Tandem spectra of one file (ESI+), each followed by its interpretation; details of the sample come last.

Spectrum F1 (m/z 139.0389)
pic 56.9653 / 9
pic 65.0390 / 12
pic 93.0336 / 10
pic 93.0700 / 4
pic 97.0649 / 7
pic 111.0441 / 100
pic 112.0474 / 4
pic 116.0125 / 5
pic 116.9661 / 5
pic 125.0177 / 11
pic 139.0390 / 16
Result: Ion C7H7O3+, likely [M+H]+ of C7H6O3; structure open. Confidence 0.94. It comes off at 1.3 min.
Peak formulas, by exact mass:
- 65.0390: C5H5+ loss of C2H2O3
- 93.0336: C6H5O+ loss of CH2O2
- 111.0441: C6H7O2+ loss of CO
- 139.0390: C7H7O3+ (precursor)
Candidates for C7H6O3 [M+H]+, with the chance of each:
- 3,4-Dihydroxybenzaldehyde, O=Cc1ccc(O)c(O)c1: 0.18
- 3,5-Dihydroxybenzaldehyde, O=Cc1cc(O)cc(O)c1: 0.07
- 2,3-Dihydroxybenzaldehyde, O=Cc1cccc(O)c1O: 0.05
- 2,5-Dihydroxybenzaldehyde, O=Cc1cc(O)ccc1O: 0.03
- something else: 0.67

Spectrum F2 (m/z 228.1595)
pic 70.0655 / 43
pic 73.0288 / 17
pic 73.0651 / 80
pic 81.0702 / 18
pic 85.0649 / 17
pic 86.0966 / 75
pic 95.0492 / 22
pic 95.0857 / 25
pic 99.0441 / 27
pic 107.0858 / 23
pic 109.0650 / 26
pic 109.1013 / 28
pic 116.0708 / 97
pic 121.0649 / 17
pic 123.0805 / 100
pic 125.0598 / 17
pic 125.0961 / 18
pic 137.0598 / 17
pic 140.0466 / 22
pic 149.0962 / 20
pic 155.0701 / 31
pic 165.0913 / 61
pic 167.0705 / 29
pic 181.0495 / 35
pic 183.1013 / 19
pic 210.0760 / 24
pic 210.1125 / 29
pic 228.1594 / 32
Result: The ion is C12H22NO3+. Confidence 1.00. It comes off at 1.3 min.
Peak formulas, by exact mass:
- 73.0288: C3H5O2+
- 73.0651: C4H9O+
- 81.0702: C6H9+
- 85.0649: C5H9O+
- 95.0492: C6H7O+
- 95.0857: C7H11+
- 99.0441: C5H7O2+
- 107.0858: C8H11+
- 109.0650: C7H9O+
- 109.1013: C8H13+
- 121.0649: C8H9O+
- 125.0598: C7H9O2+
- 140.0466: C7H8O3+•
- 149.0962: C10H13O+ loss of C2H9NO2
- 155.0701: C8H11O3+ loss of C4H11N
- 165.0913: C10H13O2+ loss of C2H9NO
- 183.1013: C10H15O3+ loss of C2H7N
- 228.1594: C12H22NO3+ (precursor)

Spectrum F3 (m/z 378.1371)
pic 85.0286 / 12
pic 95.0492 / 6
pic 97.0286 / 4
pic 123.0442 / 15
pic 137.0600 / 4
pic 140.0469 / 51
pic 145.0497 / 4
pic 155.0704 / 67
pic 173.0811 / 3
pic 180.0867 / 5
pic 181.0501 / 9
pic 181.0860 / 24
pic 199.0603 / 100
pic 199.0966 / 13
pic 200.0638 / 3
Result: [M+NH4]+ of C15H20O10: Glucosyringic acid, COc1cc(C(=O)O)cc(OC)c1OC1OC(CO)C(O)C(O)C1O, or an isomer much like it. Confidence 0.94. It comes off at 1.0 min.
Peak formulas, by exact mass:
- 85.0286: C4H5O2+
- 95.0492: C6H7O+
- 97.0286: C5H5O2+
- 123.0442: C7H7O2+
- 140.0469: C7H8O3+•
- 145.0497: C6H9O4+
- 155.0704: C8H11O3+
- 180.0867: C6H14NO5+
- 181.0501: C9H9O4+
- 181.0860: C10H13O3+
- 199.0603: C9H11O5+
- 199.0966: C10H15O4+
Candidates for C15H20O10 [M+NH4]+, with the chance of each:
- Glucosyringic acid, COc1cc(C(=O)O)cc(OC)c1OC1OC(CO)C(O)C(O)C1O: 0.35
- Benzoic acid + 1O, 2MeO, O-Hex, COc1cc(C(=O)OC2OC(CO)C(O)C(O)C2O)cc(OC)c1O: 0.18
- something else: 0.47

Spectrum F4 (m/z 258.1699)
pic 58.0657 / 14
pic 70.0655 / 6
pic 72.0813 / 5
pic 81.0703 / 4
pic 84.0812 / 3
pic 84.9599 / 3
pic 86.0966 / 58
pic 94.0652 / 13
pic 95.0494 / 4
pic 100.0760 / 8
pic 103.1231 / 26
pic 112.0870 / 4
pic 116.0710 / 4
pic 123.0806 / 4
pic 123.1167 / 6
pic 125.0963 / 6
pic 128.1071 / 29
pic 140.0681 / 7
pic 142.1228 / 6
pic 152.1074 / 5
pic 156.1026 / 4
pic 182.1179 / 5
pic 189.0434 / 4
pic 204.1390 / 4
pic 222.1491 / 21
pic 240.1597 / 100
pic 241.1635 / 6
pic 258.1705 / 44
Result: Ion formula probably C13H24NO4+. May be an in-source fragment. Confidence 0.78. It comes off at 1.1 min.
Peak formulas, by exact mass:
- 58.0657: C3H8N+
- 70.0655: C4H8N+
- 72.0813: C4H10N+
- 86.0966: C5H12N+
- 94.0652: C6H8N+
- 100.0760: C5H10NO+
- 116.0710: C5H10NO2+
- 123.1167: C9H15+
- 128.1071: C7H14NO+
- 142.1228: C8H16NO+
- 152.1074: C9H14NO+
- 182.1179: C10H16NO2+ loss of C3H8O2
- 204.1390: C13H18NO+ loss of 3 H2O
- 222.1491: C13H20NO2+ loss of 2 H2O
- 240.1597: C13H22NO3+ loss of H2O
- 258.1705: C13H24NO4+ (precursor)

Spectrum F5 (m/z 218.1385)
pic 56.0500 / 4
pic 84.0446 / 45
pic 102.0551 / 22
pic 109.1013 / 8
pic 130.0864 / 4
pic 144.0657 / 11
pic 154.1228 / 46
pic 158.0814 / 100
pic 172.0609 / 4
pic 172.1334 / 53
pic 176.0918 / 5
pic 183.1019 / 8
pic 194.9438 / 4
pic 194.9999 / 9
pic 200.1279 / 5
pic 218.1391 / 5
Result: The ion is C10H20NO4+. Confidence 1.00. It comes off at 1.1 min.
Peak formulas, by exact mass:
- 84.0446: C4H6NO+
- 102.0551: C4H8NO2+
- 109.1013: C8H13+
- 144.0657: C6H10NO3+ loss of C4H10O
- 154.1228: C9H16NO+ loss of CH2O2 + H2O
- 158.0814: C7H12NO3+ loss of C3H8O
- 172.1334: C9H18NO2+ loss of CH2O2
- 176.0918: C7H14NO4+ loss of C3H6
- 183.1019: C10H15O3+ loss of H2O + NH3
- 200.1279: C10H18NO3+ loss of H2O
- 218.1391: C10H20NO4+ (precursor)

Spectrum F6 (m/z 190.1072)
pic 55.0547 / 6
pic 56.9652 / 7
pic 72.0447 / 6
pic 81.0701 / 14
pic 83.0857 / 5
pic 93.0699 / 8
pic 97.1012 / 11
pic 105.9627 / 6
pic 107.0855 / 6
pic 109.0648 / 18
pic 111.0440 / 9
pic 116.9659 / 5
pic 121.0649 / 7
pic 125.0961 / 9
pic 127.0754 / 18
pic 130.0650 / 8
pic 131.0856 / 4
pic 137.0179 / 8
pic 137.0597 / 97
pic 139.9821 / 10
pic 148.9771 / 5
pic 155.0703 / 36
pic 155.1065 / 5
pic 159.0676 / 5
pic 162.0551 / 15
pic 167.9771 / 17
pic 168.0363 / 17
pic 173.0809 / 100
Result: The ion is C8H16NO4+. Confidence 1.00. It comes off at 1.3 min.
Peak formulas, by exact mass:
- 55.0547: C4H7+
- 81.0701: C6H9+
- 83.0857: C6H11+
- 93.0699: C7H9+ loss of CH7NO4
- 97.1012: C7H13+ loss of CH3NO4
- 109.0648: C7H9O+ loss of CH7NO3
- 111.0440: C6H7O2+ loss of C2H9NO2
- 127.0754: C7H11O2+ loss of CH5NO2
- 137.0597: C8H9O2+ loss of 2 H2O + NH3
- 155.0703: C8H11O3+ loss of H2O + NH3
- 173.0809: C8H13O4+ loss of NH3

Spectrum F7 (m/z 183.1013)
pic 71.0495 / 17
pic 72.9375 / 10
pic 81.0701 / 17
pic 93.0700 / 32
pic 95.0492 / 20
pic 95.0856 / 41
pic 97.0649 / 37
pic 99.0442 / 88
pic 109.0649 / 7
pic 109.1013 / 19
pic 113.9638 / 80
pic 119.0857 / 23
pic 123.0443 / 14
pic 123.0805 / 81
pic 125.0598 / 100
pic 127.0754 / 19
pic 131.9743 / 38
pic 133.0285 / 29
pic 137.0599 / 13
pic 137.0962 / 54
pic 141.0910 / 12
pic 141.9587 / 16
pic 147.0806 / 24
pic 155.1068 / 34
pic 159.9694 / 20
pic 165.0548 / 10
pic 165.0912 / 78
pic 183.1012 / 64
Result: The ion is C10H15O3+. Confidence 1.00. It comes off at 1.3 min.
Peak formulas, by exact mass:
- 71.0495: C4H7O+
- 81.0701: C6H9+
- 93.0700: C7H9+ loss of C3H6O3
- 95.0492: C6H7O+ loss of C4H8O2
- 95.0856: C7H11+ loss of C3H4O3
- 97.0649: C6H9O+ loss of C4H6O2
- 99.0442: C5H7O2+ loss of C5H8O
- 109.0649: C7H9O+ loss of C3H6O2
- 109.1013: C8H13+ loss of C2H2O3
- 119.0857: C9H11+ loss of CH2O2 + H2O
- 123.0443: C7H7O2+ loss of C3H8O
- 125.0598: C7H9O2+ loss of C3H6O
- 127.0754: C7H11O2+ loss of C3H4O
- 137.0599: C8H9O2+ loss of C2H6O
- 137.0962: C9H13O+ loss of CH2O2
- 141.0910: C8H13O2+ loss of C2H2O
- 147.0806: C10H11O+ loss of 2 H2O
- 155.1068: C9H15O2+ loss of CO
- 165.0912: C10H13O2+ loss of H2O
- 183.1012: C10H15O3+ (precursor)

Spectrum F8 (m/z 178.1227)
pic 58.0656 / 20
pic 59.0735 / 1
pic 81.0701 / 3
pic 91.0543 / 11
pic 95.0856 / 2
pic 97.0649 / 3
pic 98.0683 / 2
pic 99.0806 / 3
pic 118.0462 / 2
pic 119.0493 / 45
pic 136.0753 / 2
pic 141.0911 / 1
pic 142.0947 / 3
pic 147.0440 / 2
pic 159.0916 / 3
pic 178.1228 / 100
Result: The ion is C11H16NO+. Confidence 1.00. It comes off at 1.1 min.
Peak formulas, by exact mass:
- 58.0656: C3H8N+
- 81.0701: C6H9+ loss of C5H7NO
- 91.0543: C7H7+ loss of C4H9NO
- 95.0856: C7H11+ loss of C4H5NO
- 97.0649: C6H9O+ loss of C5H7N
- 99.0806: C6H11O+ loss of C5H5N
- 119.0493: C8H7O+ loss of C3H9N
- 136.0753: C8H10NO+ loss of C3H6
- 178.1228: C11H16NO+ (precursor)
Candidates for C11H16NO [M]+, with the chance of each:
- (3-formylphenyl)methyl-trimethylazanium, C[N+](C)(C)Cc1cccc(C=O)c1: 0.29
- (2-formylphenyl)methyl-trimethylazanium, C[N+](C)(C)Cc1ccccc1C=O: 0.27
- trimethyl(phenacyl)azanium, C[N+](C)(C)CC(=O)c1ccccc1: 0.16
- (4-formylphenyl)methyl-trimethylazanium, C[N+](C)(C)Cc1ccc(C=O)cc1: 0.04
- something else: 0.24

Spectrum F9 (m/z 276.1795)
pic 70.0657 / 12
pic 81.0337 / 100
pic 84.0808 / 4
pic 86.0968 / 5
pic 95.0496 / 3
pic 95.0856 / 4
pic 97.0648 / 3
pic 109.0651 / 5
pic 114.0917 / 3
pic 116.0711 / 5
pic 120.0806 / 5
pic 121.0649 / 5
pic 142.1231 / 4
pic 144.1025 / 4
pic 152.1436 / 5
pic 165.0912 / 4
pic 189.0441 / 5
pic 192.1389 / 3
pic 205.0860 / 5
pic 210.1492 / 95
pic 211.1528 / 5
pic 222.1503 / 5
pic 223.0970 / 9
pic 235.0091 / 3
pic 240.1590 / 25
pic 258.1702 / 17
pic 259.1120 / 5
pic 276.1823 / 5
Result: Ion formula probably C13H26NO5+. Confidence 0.59. It comes off at 1.1 min.
Peak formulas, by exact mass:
- 70.0657: C4H8N+
- 81.0337: C5H5O+
- 84.0808: C5H10N+
- 86.0968: C5H12N+
- 95.0856: C7H11+
- 109.0651: C7H9O+
- 116.0711: C5H10NO2+
- 120.0806: C8H10N+
- 121.0649: C8H9O+
- 152.1436: C10H18N+
- 210.1492: C12H20NO2+ loss of CH6O3
- 222.1503: C13H20NO2+ loss of 3 H2O
- 240.1590: C13H22NO3+ loss of 2 H2O
- 258.1702: C13H24NO4+ loss of H2O
- 276.1823: C13H26NO5+ (precursor)

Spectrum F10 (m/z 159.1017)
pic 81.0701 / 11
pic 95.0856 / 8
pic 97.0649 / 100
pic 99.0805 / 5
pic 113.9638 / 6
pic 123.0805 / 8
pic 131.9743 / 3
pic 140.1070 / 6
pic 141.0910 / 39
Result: Ion C8H15O3+, likely [M+H]+ of C8H14O3; structure open. Confidence 0.94. It comes off at 1.1 min.
Peak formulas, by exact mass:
- 81.0701: C6H9+ loss of C2H6O3
- 95.0856: C7H11+ loss of CH2O2 + H2O
- 97.0649: C6H9O+ loss of C2H6O2
- 99.0805: C6H11O+ loss of C2H4O2
- 141.0910: C8H13O2+ loss of H2O

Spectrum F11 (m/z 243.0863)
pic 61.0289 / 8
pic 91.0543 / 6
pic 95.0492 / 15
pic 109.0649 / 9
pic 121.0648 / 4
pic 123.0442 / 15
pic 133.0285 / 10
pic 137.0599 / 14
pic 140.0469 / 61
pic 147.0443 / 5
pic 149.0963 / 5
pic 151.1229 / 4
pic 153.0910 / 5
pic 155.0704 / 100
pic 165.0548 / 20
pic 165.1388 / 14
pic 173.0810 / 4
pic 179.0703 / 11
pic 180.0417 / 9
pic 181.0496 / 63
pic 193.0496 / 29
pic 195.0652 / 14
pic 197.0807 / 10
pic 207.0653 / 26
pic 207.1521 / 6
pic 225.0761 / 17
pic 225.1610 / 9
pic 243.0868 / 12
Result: Ion C11H15O6+, likely [M+H]+ of C11H14O6; structure open. Confidence 0.98. It comes off at 1.3 min.
Peak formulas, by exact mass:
- 61.0289: C2H5O2+
- 91.0543: C7H7+
- 95.0492: C6H7O+
- 109.0649: C7H9O+
- 121.0648: C8H9O+
- 123.0442: C7H7O2+
- 133.0285: C8H5O2+
- 137.0599: C8H9O2+
- 140.0469: C7H8O3+•
- 147.0443: C9H7O2+ loss of C2H8O4
- 153.0910: C9H13O2+ loss of C2H2O4
- 155.0704: C8H11O3+ loss of C3H4O3
- 165.0548: C9H9O3+ loss of C2H6O3
- 173.0810: C8H13O4+ loss of C3H2O2
- 179.0703: C10H11O3+ loss of CH2O2 + H2O
- 181.0496: C9H9O4+ loss of C2H6O2
- 193.0496: C10H9O4+ loss of CH6O2
- 195.0652: C10H11O4+ loss of CH4O2
- 197.0807: C10H13O4+ loss of CH2O2
- 207.0653: C11H11O4+ loss of 2 H2O
- 225.0761: C11H13O5+ loss of H2O
- 243.0868: C11H15O6+ (precursor)
Candidates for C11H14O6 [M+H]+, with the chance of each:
- 2,3-dihydroxy-1-(4-hydroxy-3,5-dimethoxyphenyl)propan-1-one, COc1cc(C(=O)C(O)CO)cc(OC)c1O: 0.48
- methyl 2-hydroxy-2-(4-hydroxy-3,5-dimethoxyphenyl)acetate, COC(=O)C(O)c1cc(OC)c(O)c(OC)c1: 0.04
- something else: 0.48

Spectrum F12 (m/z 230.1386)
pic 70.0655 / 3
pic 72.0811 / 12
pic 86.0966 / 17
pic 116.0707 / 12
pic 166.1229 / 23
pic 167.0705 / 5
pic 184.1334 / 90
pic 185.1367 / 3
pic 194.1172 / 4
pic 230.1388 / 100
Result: Ion C11H20NO4+, likely [M+H]+ of C11H19NO4; structure open. Class: Carboxylic acids and derivatives. Confidence 0.97. It comes off at 1.0 min.
Peak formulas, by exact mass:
- 72.0811: C4H10N+
- 86.0966: C5H12N+
- 116.0707: C5H10NO2+
- 166.1229: C10H16NO+ loss of CH2O2 + H2O
- 167.0705: C9H11O3+ loss of C2H9NO
- 184.1334: C10H18NO2+ loss of CH2O2
- 194.1172: C11H16NO2+ loss of 2 H2O
- 230.1388: C11H20NO4+ (precursor)

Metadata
Organism or sample type: Homo sapiens
MS platform: Q Exactive
Method: C18 positive ESI, Q Exactive
Extract: ethanol-water (9:1)
Material: feces
Clinical group: healthy
Project: Amerindians UrbanizationGradient
